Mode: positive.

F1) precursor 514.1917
70.066 | 3.4
91.055 | 21.7 = C7H7+
119.049 | 32.2 = C8H7O+
146.081 | 12.7 = C6H12NO3+
147.044 | 28.7 = C9H7O2+
157.039 | 2.1
175.039 | 48.4 = C10H7O3+
179.070 | 2.7
207.065 | 100.0 = C11H11O4+
What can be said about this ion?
Ion formula C23H32NO12+; adduct and structure open. Class: Cinnamic acids and derivatives. Collision energy 27.5.

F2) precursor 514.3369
55.055 | 27.9 = C4H7+
57.034 | 23.8 = C3H5O+
67.055 | 74.7 = C5H7+
69.070 | 27.6 = C5H9+
79.055 | 50.1 = C6H7+
81.034 | 62.4 = C5H5O+
81.070 | 93.0 = C6H9+
83.050 | 18.5 = C5H7O+
83.086 | 34.4 = C6H11+
91.055 | 39.9 = C7H7+
93.070 | 61.8 = C7H9+
95.049 | 29.3 = C6H7O+
95.086 | 30.5 = C7H11+
105.070 | 37.1 = C8H9+
107.086 | 30.8 = C8H11+
119.086 | 26.7 = C9H11+
121.101 | 25.7 = C9H13+
131.086 | 18.4 = C10H11+
133.101 | 20.6 = C10H13+
147.117 | 17.7 = C11H15+
149.132 | 25.1 = C11H17+
193.122 | 41.7 = C12H17O2+
211.132 | 67.1 = C12H19O3+
267.158 | 20.1
269.174 | 96.1 = C15H25O4+
285.169 | 58.1
461.289 | 45.7 = C27H41O6+ (loss of 2 H2O + NH3)
479.300 | 100.0 = C27H43O7+ (loss of H2O + NH3)
Best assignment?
C27H48NO8+; most likely C27H44O8 as [M+NH4]+. No structure assigned. Collision energy 27.5.

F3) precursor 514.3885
55.055 | 39.1 = C4H7+
67.055 | 75.2 = C5H7+
79.055 | 42.2 = C6H7+
81.071 | 99.1 = C6H9+
83.086 | 37.6 = C6H11+
91.054 | 40.7 = C7H7+
93.070 | 35.1 = C7H9+
95.086 | 82.6 = C7H11+
105.070 | 100.0 = C8H9+
109.101 | 42.2 = C8H13+
119.086 | 60.0 = C9H11+
121.102 | 39.1 = C9H13+
131.086 | 40.1 = C10H11+
133.101 | 63.7 = C10H13+
145.101 | 37.6 = C11H13+
147.116 | 58.1
149.133 | 48.1 = C11H17+
161.133 | 41.3 = C12H17+
187.149 | 32.3 = C14H19+
189.164 | 35.4 = C14H21+
203.180 | 75.2 = C15H23+
337.154 | 35.4
418.409 | 29.8
437.340 | 78.9
461.287 | 40.4
476.693 | 31.1
What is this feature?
Ion formula C32H52NO4+; adduct and structure open. Collision energy 27.5.

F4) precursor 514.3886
67.055 | 17.0 = C5H7+
81.071 | 33.4 = C6H9+
93.070 | 18.5 = C7H9+
95.086 | 52.1 = C7H11+
105.070 | 28.1 = C8H9+
107.086 | 36.7 = C8H11+
109.101 | 31.8 = C8H13+
119.086 | 48.3 = C9H11+
121.101 | 38.4 = C9H13+
131.086 | 18.1 = C10H11+
133.101 | 32.9 = C10H13+
135.117 | 23.8 = C10H15+
145.101 | 27.5 = C11H13+
147.117 | 24.7 = C11H15+
149.132 | 25.5 = C11H17+
159.117 | 23.4 = C12H15+
161.132 | 16.7 = C12H17+
163.148 | 24.2 = C12H19+
175.148 | 18.2 = C13H19+
177.164 | 21.3 = C13H21+
187.147 | 30.3 = C14H19+
189.164 | 55.1 = C14H21+
201.164 | 24.3 = C15H21+
203.179 | 86.2 = C15H23+
205.159 | 35.3 = C14H21O+
207.175 | 23.1 = C14H23O+
409.347 | 72.5 = C29H45O+
473.362 | 100.0 = C30H49O4+ (loss of C2H3N)
Annotation?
Ion formula C32H52NO4+; adduct and structure open. Class: Prenol lipids. Collision energy 27.5.

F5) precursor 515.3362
81.070 | 43.5 = C6H9+
91.055 | 32.0 = C7H7+
93.070 | 46.4 = C7H9+
95.086 | 67.9 = C7H11+
105.070 | 53.6 = C8H9+
107.086 | 65.3 = C8H11+
119.086 | 77.5 = C9H11+
121.101 | 65.6 = C9H13+
131.085 | 45.2 = C10H11+
133.101 | 58.9 = C10H13+
135.117 | 37.9 = C10H15+
145.101 | 51.4 = C11H13+
147.117 | 49.3 = C11H15+
157.101 | 35.2 = C12H13+
159.117 | 49.6 = C12H15+
161.132 | 37.8 = C12H17+
171.117 | 44.6 = C13H15+
173.132 | 65.2 = C13H17+
175.148 | 50.7 = C13H19+
185.132 | 37.1 = C14H17+
187.148 | 32.5 = C14H19+
199.148 | 44.0 = C15H19+
419.295 | 62.1
421.311 | 32.9
437.304 | 91.1
447.289 | 33.4
465.300 | 55.6
483.310 | 100.0
What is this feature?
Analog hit: 9-acetyl-17-hydroxy-10,14-dimethyl-20-oxahexacyclo[11.9.0.0<2,10>.0<4,9>.0<14, 19>.0<19,21>]docosane | CC(=O)C12CCCCC1CC1C3CC4OC45CC(O)CCC5(C)C3CCC12C | [M+H-H2O]+ | delta +146.0579 | +C6H10O4. That gives C31H47O6+. The formula is firmer than the structure. Collision energy 27.5.

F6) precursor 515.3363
81.070 | 46.1 = C6H9+
93.070 | 37.0 = C7H9+
95.086 | 60.7 = C7H11+
105.070 | 53.6 = C8H9+
107.086 | 69.0 = C8H11+
109.101 | 36.2 = C8H13+
119.086 | 74.9 = C9H11+
121.101 | 55.3 = C9H13+
131.086 | 37.3 = C10H11+
133.101 | 58.2 = C10H13+
135.117 | 47.4 = C10H15+
145.101 | 46.5 = C11H13+
147.117 | 61.2 = C11H15+
157.101 | 33.3 = C12H13+
159.117 | 51.1 = C12H15+
161.132 | 47.0 = C12H17+
171.117 | 39.9 = C13H15+
173.132 | 58.0 = C13H17+
175.148 | 64.4 = C13H19+
199.148 | 51.8 = C15H19+
201.164 | 45.3 = C15H21+
267.211 | 36.1
419.294 | 54.6
437.305 | 100.0
451.320 | 48.7 = C30H43O3+ (loss of CH2O2 + H2O)
469.331 | 39.0 = C30H45O4+ (loss of CH2O2)
479.315 | 67.7 = C31H43O4+ (loss of 2 H2O)
497.325 | 79.7
Identity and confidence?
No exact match. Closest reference: Asiatic Acid, CC1CCC2(C(=O)O)CCC3(C)C(=CCC4C5(C)CC(O)C(O)C(C)(CO)C5CCC43C)C2C1C ([M+H-H2O]+ 471.3469), shifted by +43.9898 (+CO2). Ion formula C31H47O6+. The formula is firmer than the structure. Collision energy 27.5.

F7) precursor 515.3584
58.066 | 14.1 = C3H8N+
59.074 | 6.4
60.082 | 31.4 = C3H10N+
69.071 | 5.9 = C5H9+
84.081 | 2.9 = C5H10N+
85.040 | 1.9 = C3H5N2O+
86.097 | 27.6 = C5H12N+
96.045 | 1.7 = C5H6NO+
97.065 | 2.5 = C6H9O+
100.112 | 1.7 = C6H14N+
113.107 | 2.0 = C6H13N2+
114.092 | 2.2 = C6H12NO+
114.128 | 2.4 = C7H16N+
119.073 | 2.7
134.060 | 7.9 = C8H8NO+
138.091 | 6.9 = C8H12NO+
141.102 | 3.3 = C7H13N2O+
154.159 | 3.2 = C10H20N+
173.165 | 10.8 = C9H21N2O+
180.138 | 1.9 = C11H18NO+
190.122 | 4.4 = C12H16NO+
200.107 | 2.0 = C13H14NO+
202.122 | 6.0 = C13H16NO+
315.205 | 2.2
400.296 | 1.5 = C24H38N3O2+
456.286 | 3.2 = C26H38N3O4+ (loss of C3H9N)
487.363 | 15.3 = C28H47N4O3+ (loss of CO)
515.359 | 100.0 = precursor
Annotation?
Ion formula C29H47N4O4+; adduct and structure open. Class: Carboxylic acids and derivatives. Collision energy 27.5.

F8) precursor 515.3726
67.055 | 54.3 = C5H7+
79.055 | 45.9 = C6H7+
81.070 | 53.5 = C6H9+
91.055 | 38.1 = C7H7+
93.070 | 72.8 = C7H9+
95.086 | 92.9 = C7H11+
105.070 | 76.6 = C8H9+
107.086 | 88.5 = C8H11+
109.101 | 73.9 = C8H13+
119.086 | 91.1 = C9H11+
121.101 | 74.7 = C9H13+
133.101 | 89.6 = C10H13+
135.117 | 100.0 = C10H15+
145.101 | 43.6 = C11H13+
147.117 | 71.8 = C11H15+
149.133 | 39.8 = C11H17+
159.116 | 45.7 = C12H15+
161.132 | 42.9 = C12H17+
163.148 | 37.7 = C12H19+
175.148 | 51.8 = C13H19+
177.164 | 58.4 = C13H21+
187.148 | 38.4 = C14H19+
189.164 | 50.5 = C14H21+
199.147 | 47.7 = C15H19+
201.164 | 43.2 = C15H21+
203.179 | 91.4 = C15H23+
437.347 | 69.6
515.376 | 74.1 = precursor
What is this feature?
C32H51O5+; most likely C32H50O5 as [M+H]+. No structure assigned. Class: Prenol lipids. Collision energy 27.5.

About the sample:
Organism listed for the study: Ziziphus jujuba
Mass spectrometer: Q Exactive
Project: Reference metabolome of Ziziphus jujuba, several tissues, redundant spectra removed
